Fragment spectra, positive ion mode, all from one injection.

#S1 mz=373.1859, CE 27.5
53.0395:8 "C4H5+" | 55.0551:10 "C4H7+" | 57.0344:15 "C3H5O+" | 67.0551:68 "C5H7+" | 69.0344:47 "C4H5O+" | 71.0500:9 "C4H7O+" | 81.0342:43 "C5H5O+" | 81.0705:12 "C6H9+" | 83.0500:19 "C5H7O+" | 83.0862:7 "C6H11+" | 85.0291:15 "C4H5O2+" | 91.0548:8 "C7H7+" | 93.0706:6 "C7H9+" | 95.0861:6 "C7H11+" | 97.0289:25 "C5H5O2+" | 99.0445:9 "C5H7O2+" | 109.0290:11 "C6H5O2+" | 109.1017:63 "C8H13+" | 111.0447:10 "C6H7O2+" | 119.0859:8 "C9H11+" | 127.0395:22 "C6H7O3+" | 129.0549:8 "C6H9O3+" | 155.1068:10 "C9H15O2+" | 173.1176:55 "C9H17O3+" | 189.1124:8 "C9H17O4+ (loss of C9H12O4)" | 229.1437:8 "C12H21O4+ (loss of C6H8O4)" | 299.1491:12 "C15H23O6+ (loss of C3H6O2)" | 373.1860:100 "C18H29O8+ (precursor)"
Interpretation: Composition C18H29O8+; not identified further. (p = 0.96).

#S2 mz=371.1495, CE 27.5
78.0471:5 | 79.0551:12 "C6H7+" | 97.0652:5 "C6H9O+" | 105.0708:8 "C8H9+" | 107.0497:14 "C7H7O+" | 123.0443:10 "C7H7O2+" | 124.0521:6 | 129.0706:9 "C10H9+" | 133.0648:5 "C9H9O+" | 147.0805:5 "C10H11O+" | 159.0803:8 "C11H11O+" | 161.0602:8 "C10H9O2+" | 167.0707:100 "C9H11O3+" | 175.0759:29 "C11H11O2+ (loss of C10H12O4)" | 187.0759:22 "C12H11O2+ (loss of C9H12O4)" | 191.0705:7 "C11H11O3+ (loss of C10H12O3)" | 199.0758:9 "C13H11O2+ (loss of C8H12O4)" | 218.0735:5 | 234.0672:5 | 249.0908:7 "C17H13O2+ (loss of C4H10O4)" | 261.0911:5 "C18H13O2+ (loss of C3H10O4)" | 277.0861:5 "C18H13O3+ (loss of C3H10O3)" | 281.1180:8 "C18H17O3+ (loss of C3H6O3)" | 289.0861:5 "C19H13O3+ (loss of C2H10O3)" | 309.1123:11 "C19H17O4+ (loss of C2H6O2)" | 321.1131:8 "C20H17O4+ (loss of CH6O2)" | 341.1398:9 "C20H21O5+ (loss of CH2O)" | 353.1386:5 "C21H21O5+ (loss of H2O)"
Interpretation: Best ion formula, uncertain: C21H23O6+. (p = 0.88).

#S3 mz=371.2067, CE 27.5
69.0344:13 | 81.0705:5 "C6H9+" | 83.0499:12 "C5H7O+" | 85.0291:5 "C4H5O2+" | 93.0706:4 "C7H9+" | 95.0862:8 "C7H11+" | 105.0341:13 | 105.0704:4 "C8H9+" | 107.0861:16 "C8H11+" | 109.0653:8 "C7H9O+" | 111.0810:7 "C7H11O+" | 119.0859:4 "C9H11+" | 121.1016:9 "C9H13+" | 123.0807:4 "C8H11O+" | 125.0964:29 "C8H13O+" | 131.0858:8 "C10H11+" | 133.1015:7 "C10H13+" | 135.0807:21 "C9H11O+" | 135.1172:5 "C10H15+" | 149.0963:14 "C10H13O+" | 149.1328:5 "C11H17+" | 153.0914:9 "C9H13O2+" | 163.1121:8 | 163.1484:6 "C12H19+" | 173.1329:21 "C13H17+ (loss of C6H14O7)" | 191.1433:91 "C13H19O+ (loss of C6H12O6)" | 209.1539:100 "C13H21O2+ (loss of C6H10O5)" | 371.2070:18 "C19H31O7+ (precursor)"
Interpretation: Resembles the [M+H]+ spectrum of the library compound (CC(=O)CCC1=C(C)C(OC2OC(CO)C(O)C(O)C2O)C(O)CC1(C)C, m/z 389.2170); the precursor differs by -H2O. That gives C19H31O7+. The scaffold is a hypothesis.

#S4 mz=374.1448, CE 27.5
53.0394:4 | 55.0186:4 "C3H3O+" | 57.0342:3 | 65.0393:2 | 69.0344:15 "C4H5O+" | 70.0660:5 | 73.0291:3 | 81.0342:11 "C5H5O+" | 84.0451:10 | 85.0291:44 "C4H5O2+" | 86.0971:30 | 87.0083:18 "C3H3O3+" | 91.0548:100 "C7H7+" | 97.0289:17 "C5H5O2+" | 99.0444:7 "C5H7O2+" | 102.0554:4 | 105.0186:26 "C3H5O4+" | 109.0288:15 "C6H5O2+" | 127.0392:33 "C6H7O3+" | 132.1021:13 | 145.0495:14 "C6H9O4+" | 145.0644:3 | 151.0395:5 "C8H7O3+" | 159.0287:7 "C6H7O5+" | 197.1295:7 | 215.1395:12 | 231.0505:10 "C9H11O7+ (loss of C7H13NO2)" | 243.1346:3
Interpretation: Composition C16H24NO9+; not identified further. (p = 1.00).

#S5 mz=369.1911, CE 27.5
55.0552:23 "C4H7+" | 67.0551:96 "C5H7+" | 69.0708:23 "C5H9+" | 79.0550:46 "C6H7+" | 81.0706:100 "C6H9+" | 83.0498:30 "C5H7O+" | 83.0864:17 "C6H11+" | 91.0549:29 "C7H7+" | 93.0705:70 "C7H9+" | 95.0498:41 "C6H7O+" | 95.0862:26 "C7H11+" | 97.0654:48 "C6H9O+" | 105.0704:16 "C8H9+" | 107.0861:36 "C8H11+" | 111.0445:26 "C6H7O2+" | 117.0703:12 "C9H9+" | 121.1015:18 "C9H13+" | 124.0396:13 | 131.0857:17 "C10H11+" | 133.1016:19 "C10H13+" | 135.1172:17 "C10H15+" | 149.1327:54 "C11H17+" | 159.1170:33 "C12H15+" | 177.1277:26 "C12H17O+ (loss of C7H12O6)" | 195.1382:57 "C12H19O2+ (loss of C7H10O5)" | 213.1487:18 "C12H21O3+ (loss of C7H8O4)" | 351.1812:12 "C19H27O6+ (loss of H2O)" | 369.1907:34 "C19H29O7+ (precursor)"
Interpretation: Composition C19H29O7+; not identified further. (p = 0.99).

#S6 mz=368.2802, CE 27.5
55.0550:13 "C4H7+" | 56.9656:11 | 67.0550:14 "C5H7+" | 69.0343:9 "C4H5O+" | 69.0708:9 "C5H9+" | 72.0452:100 "C3H6NO+" | 79.0550:14 "C6H7+" | 81.0706:11 "C6H9+" | 91.0549:13 "C7H7+" | 93.0704:16 "C7H9+" | 95.0861:10 "C7H11+" | 97.0290:10 "C5H5O2+" | 105.0704:8 "C8H9+" | 107.0862:8 "C8H11+" | 114.0918:11 "C6H12NO+" | 119.0861:8 "C9H11+" | 121.0649:9 "C8H9O+" | 121.1017:14 "C9H13+" | 123.0444:27 "C7H7O2+" | 131.0859:11 "C10H11+" | 149.0963:17 "C10H13O+" | 167.1069:18 "C10H15O2+" | 184.1697:60 "C11H22NO+ (loss of C10H16O3)" | 202.1805:87 "C11H24NO2+ (loss of C10H14O2)" | 253.1440:14 "C14H21O4+ (loss of C7H17N)" | 280.1911:40 "C16H26NO3+ (loss of C5H12O)" | 285.1022:10 | 294.2150:11
Interpretation: Composition C21H38NO4+; not identified further. (p = 0.99).

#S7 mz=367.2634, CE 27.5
55.0551:36 "C4H7+" | 67.0551:52 "C5H7+" | 69.0708:34 "C5H9+" | 79.0550:47 "C6H7+" | 81.0707:62 "C6H9+" | 85.0655:36 "C5H9O+" | 91.0548:83 "C7H7+" | 93.0705:91 "C7H9+" | 95.0499:31 "C6H7O+" | 95.0861:66 "C7H11+" | 105.0704:95 "C8H9+" | 107.0861:59 "C8H11+" | 109.1018:54 "C8H13+" | 117.0705:22 "C9H9+" | 119.0858:100 "C9H11+" | 121.1015:55 "C9H13+" | 123.1173:24 | 131.0859:62 "C10H11+" | 133.1013:60 "C10H13+" | 143.0860:47 "C11H11+" | 145.1014:65 "C11H13+" | 147.1167:22 "C11H15+" | 157.1015:60 "C12H13+" | 159.1169:40 "C12H15+" | 161.0962:45 "C11H13O+" | 171.1175:32 "C13H15+ (loss of C12H20O2)" | 173.1332:29 "C13H17+ (loss of C12H18O2)" | 209.1327:29 "C16H17+ (loss of C9H18O2)"
Interpretation: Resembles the [M+H-H2O]+ spectrum of 21,21-O-dihydroophiobolin G (CC(C)=CC=CC(C)C1CCC2(C)CC3C(C)=CC(=O)C3C(CO)=CCC12, m/z 351.2682); the precursor differs by +O. That gives C25H35O2+. Likely change: an extra oxygen (hydroxylated or oxidized form). The scaffold is a hypothesis.

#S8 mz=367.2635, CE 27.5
55.0552:24 "C4H7+" | 67.0551:44 "C5H7+" | 69.0707:22 "C5H9+" | 79.0550:35 "C6H7+" | 81.0706:55 "C6H9+" | 91.0548:68 "C7H7+" | 93.0705:86 "C7H9+" | 95.0497:32 "C6H7O+" | 95.0861:65 "C7H11+" | 105.0703:96 "C8H9+" | 107.0860:70 "C8H11+" | 109.1016:45 "C8H13+" | 117.0704:25 "C9H9+" | 119.0859:100 "C9H11+" | 121.1015:46 "C9H13+" | 131.0857:59 "C10H11+" | 133.1015:57 "C10H13+" | 142.0779:21 "C11H10+•" | 143.0857:44 "C11H11+" | 145.1014:66 "C11H13+" | 149.0963:22 "C10H13O+" | 157.1014:56 "C12H13+" | 159.1171:44 "C12H15+" | 161.0965:40 "C11H13O+" | 169.1016:23 "C13H13+ (loss of C12H22O2)" | 171.1170:28 "C13H15+ (loss of C12H20O2)" | 173.1327:29 "C13H17+ (loss of C12H18O2)" | 209.1330:26 "C16H17+ (loss of C9H18O2)"
Interpretation: Composition C25H35O2+; not identified further. Class: Prenol lipids. (p = 0.99).

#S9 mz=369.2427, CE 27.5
67.0551:44 "C5H7+" | 69.0705:24 "C5H9+" | 79.0551:29 "C6H7+" | 81.0707:37 "C6H9+" | 85.0655:24 "C5H9O+" | 91.0548:50 "C7H7+" | 93.0705:23 "C7H9+" | 95.0497:100 "C6H7O+" | 95.0862:26 "C7H11+" | 97.0655:24 "C6H9O+" | 105.0703:55 "C8H9+" | 107.0860:40 "C8H11+" | 109.1013:25 "C8H13+" | 119.0859:55 "C9H11+" | 129.0701:22 "C10H9+" | 131.0856:52 "C10H11+" | 133.1012:34 "C10H13+" | 135.0803:32 "C9H11O+" | 143.0859:41 "C11H11+" | 145.1014:30 "C11H13+" | 149.0961:29 "C10H13O+" | 157.1014:41 "C12H13+" | 159.1172:27 "C12H15+" | 161.0961:34 "C11H13O+" | 171.1167:30 "C13H15+ (loss of C11H18O3)" | 195.1172:22 "C15H15+ (loss of C9H18O3)" | 351.2325:42 "C24H31O2+ (loss of H2O)" | 369.2414:99 "C24H33O3+ (precursor)"
Interpretation: Composition C24H33O3+; not identified further. (p = 0.99).

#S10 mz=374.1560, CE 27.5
56.0502:4 "C3H6N+" | 70.0660:100 "C4H8N+" | 71.0499:2 | 72.0816:8 "C4H10N+" | 84.0451:75 "C4H6NO+" | 85.0293:2 | 99.0447:4 "C5H7O2+" | 102.0557:6 "C4H8NO2+" | 116.0710:87 "C5H10NO2+" | 122.0603:3 | 124.0396:3 | 130.0501:22 "C5H8NO3+" | 136.0760:3 | 149.0712:2 | 150.0555:2 | 154.0866:2 | 166.0840:4 | 168.0656:5 "C8H10NO3+" | 182.0814:24 "C9H12NO3+ (loss of C6H12N2O5)" | 184.0975:5 "C9H14NO3+ (loss of C6H10N2O5)" | 195.0764:4 | 199.1079:3 | 201.1236:2 | 212.0892:7 | 228.0867:12 "C10H14NO5+ (loss of C5H10N2O3)" | 241.0824:4 "C10H13N2O5+ (loss of C5H11NO3)" | 242.0665:2 | 245.1134:47 "C10H17N2O5+ (loss of C5H7NO3)"
Interpretation: Ion C15H24N3O8+, likely [M+H]+ of C15H23N3O8; structure open. Class: Carboxylic acids and derivatives. (p = 0.98).
Structure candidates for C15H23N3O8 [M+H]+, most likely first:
- NC(CCC(=O)NC(CCC(=O)N1CCCC1C(=O)O)C(=O)O)C(=O)O (in silico) 0.13
- C=CCC(NC(=O)CCC(NC(=O)CCC(N)C(=O)O)C(=O)O)C(=O)O (in silico) 0.03
- C=C(C)C(NC(=O)CCC(NC(=O)CCC(N)C(=O)O)C(=O)O)C(=O)O (in silico) 0.03
- something else 0.81

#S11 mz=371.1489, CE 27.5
67.0551:6 "C5H7+" | 79.0551:10 "C6H7+" | 81.0705:6 "C6H9+" | 91.0546:9 "C7H7+" | 95.0497:6 "C6H7O+" | 95.0861:6 "C7H11+" | 105.0706:10 "C8H9+" | 107.0498:14 "C7H7O+" | 119.0859:7 "C9H11+" | 123.0442:6 "C7H7O2+" | 129.0702:11 "C10H9+" | 137.0597:8 "C8H9O2+" | 159.0812:7 "C11H11O+" | 161.0600:9 "C10H9O2+" | 167.0705:100 "C9H11O3+" | 175.0756:34 "C11H11O2+ (loss of C10H12O4)" | 187.0757:20 "C12H11O2+ (loss of C9H12O4)" | 191.0704:14 "C11H11O3+ (loss of C10H12O3)" | 199.0754:6 "C13H11O2+ (loss of C8H12O4)" | 217.0865:6 "C13H13O3+ (loss of C8H10O3)" | 249.0920:7 "C17H13O2+ (loss of C4H10O4)" | 277.0859:7 "C18H13O3+ (loss of C3H10O3)" | 281.1174:9 "C18H17O3+ (loss of C3H6O3)" | 309.1113:11 | 321.1125:9 "C20H17O4+ (loss of CH6O2)" | 339.1235:12 "C20H19O5+ (loss of CH4O)" | 341.1385:12 "C20H21O5+ (loss of CH2O)" | 353.1389:8 "C21H21O5+ (loss of H2O)"
Interpretation: Best ion formula, uncertain: C21H23O6+. (p = 0.88).

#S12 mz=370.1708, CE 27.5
56.9655:7 | 57.0708:67 "C4H9+" | 69.0343:7 "C4H5O+" | 70.0661:17 | 72.0815:6 | 84.0450:9 | 84.0815:18 | 85.0291:29 "C4H5O2+" | 85.0656:75 "C5H9O+" | 86.0972:16 | 95.0133:7 "C5H3O2+" | 97.0290:10 "C5H5O2+" | 98.9759:8 | 103.0758:10 "C5H11O2+" | 105.0342:30 "C7H5O+" | 127.0390:8 "C6H7O3+" | 129.1024:6 | 135.0668:23 | 136.0703:17 | 141.0184:16 "C6H5O4+" | 145.0859:9 "C7H13O3+" | 153.0774:28 | 154.0817:19 | 159.1019:100 "C8H15O3+" | 166.0859:8 "C9H12NO2+" | 177.1123:46 "C8H17O4+ (loss of C6H11NO6)" | 267.1077:15 "C10H19O8+ (loss of C4H9NO2)" | 347.0644:12
Interpretation: Ion C14H28NO10+, likely [M+NH4]+ of C14H24O10; structure open. (p = 0.96).

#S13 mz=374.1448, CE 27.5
69.0343:6 "C4H5O+" | 70.0659:5 | 72.0816:3 | 81.0342:2 | 84.0450:2 | 84.0814:2 | 85.0291:15 "C4H5O2+" | 86.0971:4 | 89.0390:5 "C7H5+" | 97.0289:3 | 98.9759:2 | 117.0340:15 "C8H5O+" | 127.0395:3 | 145.0285:40 "C9H5O2+" | 145.0499:4 | 149.0600:7 "C9H9O2+" | 163.0386:2 | 177.0548:100 "C10H9O3+ (loss of C6H15NO6)" | 195.0652:41 "C10H11O4+ (loss of C6H13NO5)"
Interpretation: Composition C16H24NO9+; not identified further. (p = 1.00).

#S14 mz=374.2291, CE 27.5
55.0551:3 | 56.9656:3 | 67.0550:3 | 69.0706:3 | 70.0660:2 | 70.0913:3 | 73.0292:4 "C3H5O2+" | 81.0342:2 | 81.0704:3 | 86.0972:100 "C5H12N+" | 88.0401:8 "C3H6NO2+" | 91.0547:4 | 95.0496:4 | 96.0814:2 | 97.0654:2 | 98.0241:3 | 98.9758:2 | 100.0397:5 "C4H6NO2+" | 137.0597:2 | 138.0916:4 "C8H12NO+" | 141.1025:9 "C7H13N2O+" | 146.1178:39 "C7H16NO2+" | 156.1022:8 "C8H14NO2+" | 183.1132:5 "C9H15N2O2+ (loss of C8H17NO4)" | 184.0969:2 | 201.1237:66 "C9H17N2O3+ (loss of C8H15NO3)" | 229.1186:13 "C10H17N2O4+ (loss of C7H15NO2)" | 356.1570:3
Interpretation: Ion C17H32N3O6+, likely [M+H]+ of C17H31N3O6; structure open. (p = 0.96).

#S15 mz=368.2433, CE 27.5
55.0552:26 "C4H7+" | 60.0453:31 "C2H6NO+" | 67.0551:24 "C5H7+" | 69.0707:18 "C5H9+" | 71.0501:10 "C4H7O+" | 79.0550:22 "C6H7+" | 81.0706:22 "C6H9+" | 83.0862:13 "C6H11+" | 86.0972:41 "C5H12N+" | 91.0549:22 "C7H7+" | 93.0706:20 "C7H9+" | 97.0655:12 "C6H9O+" | 97.1019:20 "C7H13+" | 105.0704:11 "C8H9+" | 112.0762:31 "C6H10NO+" | 119.0495:23 "C8H7O+" | 125.0965:13 "C8H13O+" | 128.1071:43 "C7H14NO+" | 147.0443:55 "C9H7O2+" | 148.0478:35 | 172.0974:15 "C8H14NO3+ (loss of C12H20O2)" | 180.1381:12 "C11H18NO+ (loss of C9H16O4)" | 189.1123:13 "C9H17O4+ (loss of C11H17NO)" | 290.2121:15 "C18H28NO2+ (loss of C2H6O3)" | 291.1955:13 "C18H27O3+ (loss of C2H7NO2)" | 308.2217:13 | 350.2337:23 "C20H32NO4+ (loss of H2O)" | 368.2435:100 "C20H34NO5+ (precursor)"
Interpretation: Composition C20H34NO5+; not identified further. (p = 0.98).

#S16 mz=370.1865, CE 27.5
72.0816:14 "C4H10N+" | 74.0244:7 "C2H4NO2+" | 79.0551:7 "C6H7+" | 84.0816:31 "C5H10N+" | 91.0547:20 "C7H7+" | 93.0704:14 "C7H9+" | 102.0919:20 "C5H12NO+" | 105.0703:7 "C8H9+" | 107.0498:6 "C7H7O+" | 109.0288:8 "C6H5O2+" | 117.0703:43 "C9H9+" | 119.0858:7 "C9H11+" | 121.0652:8 "C8H9O+" | 123.0441:8 "C7H7O2+" | 130.0867:33 "C6H12NO2+" | 131.0857:19 "C10H11+" | 135.0806:31 "C9H11O+" | 145.0646:7 "C10H9O+" | 149.0963:13 "C10H13O+" | 159.0809:20 "C11H11O+" | 161.0962:7 "C11H13O+" | 163.0755:16 "C10H11O2+" | 177.0914:26 "C11H13O2+ (loss of C7H15NO5)" | 187.0754:14 "C12H11O2+ (loss of C6H17NO5)" | 205.0862:100 "C12H13O3+ (loss of C6H15NO4)" | 306.1703:13 "C17H24NO4+ (loss of CH2O2 + H2O)" | 334.1666:8 "C18H24NO5+ (loss of 2 H2O)" | 352.1767:8 "C18H26NO6+ (loss of H2O)"
Interpretation: Ion C18H28NO7+, likely [M+H]+ of C18H27NO7; structure open. (p = 0.82).

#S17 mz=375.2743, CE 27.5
55.0552:39 "C4H7+" | 56.9656:23 | 67.0550:40 "C5H7+" | 69.0707:44 "C5H9+" | 79.0550:32 "C6H7+" | 81.0706:100 "C6H9+" | 83.0499:30 "C5H7O+" | 91.0548:31 "C7H7+" | 93.0706:54 "C7H9+" | 95.0498:19 "C6H7O+" | 95.0861:84 "C7H11+" | 97.0652:20 "C6H9O+" | 97.1018:23 "C7H13+" | 105.0703:29 "C8H9+" | 107.0860:42 "C8H11+" | 109.0649:16 "C7H9O+" | 109.1018:40 "C8H13+" | 119.0862:39 "C9H11+" | 121.1012:36 "C9H13+" | 133.1013:22 "C10H13+" | 135.1167:19 "C10H15+" | 145.1012:16 "C11H13+" | 147.1169:21 "C11H15+" | 237.0068:42 | 267.0892:20 | 285.1017:20 | 303.2335:39 "C20H31O2+ (loss of H8O4)" | 321.2433:30 "C20H33O3+ (loss of 3 H2O)"
Interpretation: Ion C20H39O6+, likely [M+H]+ of C20H38O6; structure open. (p = 0.94).

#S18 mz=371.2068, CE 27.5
53.0395:16 "C4H5+" | 55.0552:38 "C4H7+" | 57.0707:19 "C4H9+" | 67.0550:16 "C5H7+" | 69.0343:30 "C4H5O+" | 69.0707:37 "C5H9+" | 79.0551:31 "C6H7+" | 81.0707:100 "C6H9+" | 83.0499:27 "C5H7O+" | 83.0863:77 "C6H11+" | 85.0291:29 "C4H5O2+" | 93.0705:34 "C7H9+" | 95.0500:19 "C6H7O+" | 95.0861:15 "C7H11+" | 97.0652:18 "C6H9O+" | 105.0340:72 "C7H5O+" | 107.0862:44 "C8H11+" | 109.0653:73 "C7H9O+" | 109.1016:42 "C8H13+" | 111.0810:22 "C7H11O+" | 121.1016:35 "C9H13+" | 123.1171:25 "C9H15+" | 127.0394:21 "C6H7O3+" | 133.1017:22 "C10H13+" | 149.1328:58 "C11H17+" | 167.1432:76 "C11H19O+" | 191.1432:35 "C13H19O+ (loss of C6H12O6)" | 209.1541:31 "C13H21O2+ (loss of C6H10O5)"
Interpretation: Composition C19H31O7+; not identified further. (p = 1.00).

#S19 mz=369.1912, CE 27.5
55.0552:24 "C4H7+" | 67.0552:89 "C5H7+" | 69.0708:30 "C5H9+" | 79.0550:49 "C6H7+" | 81.0707:100 "C6H9+" | 83.0499:28 "C5H7O+" | 83.0863:20 "C6H11+" | 91.0549:34 "C7H7+" | 93.0706:69 "C7H9+" | 95.0498:48 "C6H7O+" | 95.0862:24 "C7H11+" | 97.0655:41 "C6H9O+" | 105.0705:13 "C8H9+" | 107.0861:31 "C8H11+" | 111.0446:25 "C6H7O2+" | 117.0704:15 "C9H9+" | 121.1016:18 "C9H13+" | 131.0860:15 "C10H11+" | 133.1016:16 "C10H13+" | 135.1171:19 "C10H15+" | 139.0391:18 "C7H7O3+" | 149.1327:57 "C11H17+" | 159.1171:36 "C12H15+" | 177.1277:28 "C12H17O+ (loss of C7H12O6)" | 195.1383:61 "C12H19O2+ (loss of C7H10O5)" | 213.1492:20 "C12H21O3+ (loss of C7H8O4)" | 351.1826:13 | 369.1898:25 "C19H29O7+ (precursor)"
Interpretation: Composition C19H29O7+; not identified further. (p = 0.99).

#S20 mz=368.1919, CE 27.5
53.0394:5 "C4H5+" | 55.0188:7 "C3H3O+" | 57.0344:6 "C3H5O+" | 61.0293:5 "C2H5O2+" | 68.9978:3 | 69.0343:32 "C4H5O+" | 71.0498:4 | 73.0292:7 "C3H5O2+" | 81.0342:23 "C5H5O+" | 85.0291:100 "C4H5O2+" | 87.0084:45 "C3H3O3+" | 91.0397:2 | 97.0290:27 "C5H5O2+" | 99.0446:13 "C5H7O2+" | 105.0188:55 "C3H5O4+" | 108.0447:2 | 109.0289:25 "C6H5O2+" | 117.0188:2 | 127.0392:61 "C6H7O3+" | 129.0183:3 | 145.0496:30 "C6H9O4+" | 147.0287:2 | 159.0289:13 "C6H7O5+" | 189.0392:3 | 213.0392:3 | 231.0502:18 | 249.0610:3
Interpretation: Ion C15H30NO9+, likely [M+NH4]+ of C15H26O9; structure open. Class: Fatty Acyls. (p = 1.00).
Structure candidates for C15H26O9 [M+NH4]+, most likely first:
- CCCCCCOC1OC(COC(=O)CC(=O)O)C(O)C(O)C1O (in silico) 0.18
- something else 0.82

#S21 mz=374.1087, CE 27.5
57.0344:4 | 70.0660:2 | 71.0137:4 | 73.0293:5 "C3H5O2+" | 78.0347:5 "C5H4N+" | 80.0503:3 | 85.0291:10 "C4H5O2+" | 95.0134:6 "C5H3O2+" | 96.0453:2 | 106.0293:20 "C6H4NO+" | 113.0238:4 "C5H5O3+" | 116.0711:2 | 124.0397:100 "C6H6NO2+" | 141.0185:10 "C6H5O4+" | 180.0658:17 "C9H10NO3+ (loss of C6H10O7)" | 198.0764:88 "C9H12NO4+ (loss of C6H8O6)" | 374.1088:7 "C15H20NO10+ (precursor)"
Interpretation: Composition C15H20NO10+; not identified further. Class: Organooxygen compounds. (p = 1.00).

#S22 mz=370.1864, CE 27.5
67.0551:5 "C5H7+" | 72.0816:15 "C4H10N+" | 74.0246:8 "C2H4NO2+" | 79.0551:8 "C6H7+" | 84.0815:32 "C5H10N+" | 91.0549:19 "C7H7+" | 93.0706:14 "C7H9+" | 95.0496:5 "C6H7O+" | 102.0919:23 "C5H12NO+" | 107.0858:7 "C8H11+" | 109.0289:6 "C6H5O2+" | 117.0703:42 "C9H9+" | 121.0651:7 "C8H9O+" | 123.0444:14 "C7H7O2+" | 130.0865:37 "C6H12NO2+" | 131.0858:18 "C10H11+" | 135.0807:32 "C9H11O+" | 145.0652:7 "C10H9O+" | 148.0973:7 "C6H14NO3+" | 149.0960:11 "C10H13O+" | 159.0806:24 "C11H11O+" | 163.0754:19 "C10H11O2+" | 177.0912:26 "C11H13O2+ (loss of C7H15NO5)" | 187.0758:14 "C12H11O2+ (loss of C6H17NO5)" | 205.0862:100 "C12H13O3+ (loss of C6H15NO4)" | 288.1603:7 "C17H22NO3+ (loss of CH6O4)" | 306.1713:10 "C17H24NO4+ (loss of CH2O2 + H2O)" | 334.1668:7
Interpretation: Ion C18H28NO7+, likely [M+H]+ of C18H27NO7; structure open. (p = 0.82).

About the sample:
Organism listed for the study: Juncus setchuensis
Mass spectrometer: Q Exactive
Data set: Reference metabolome of Juncus setchuensis, several tissues, redundant spectra removed
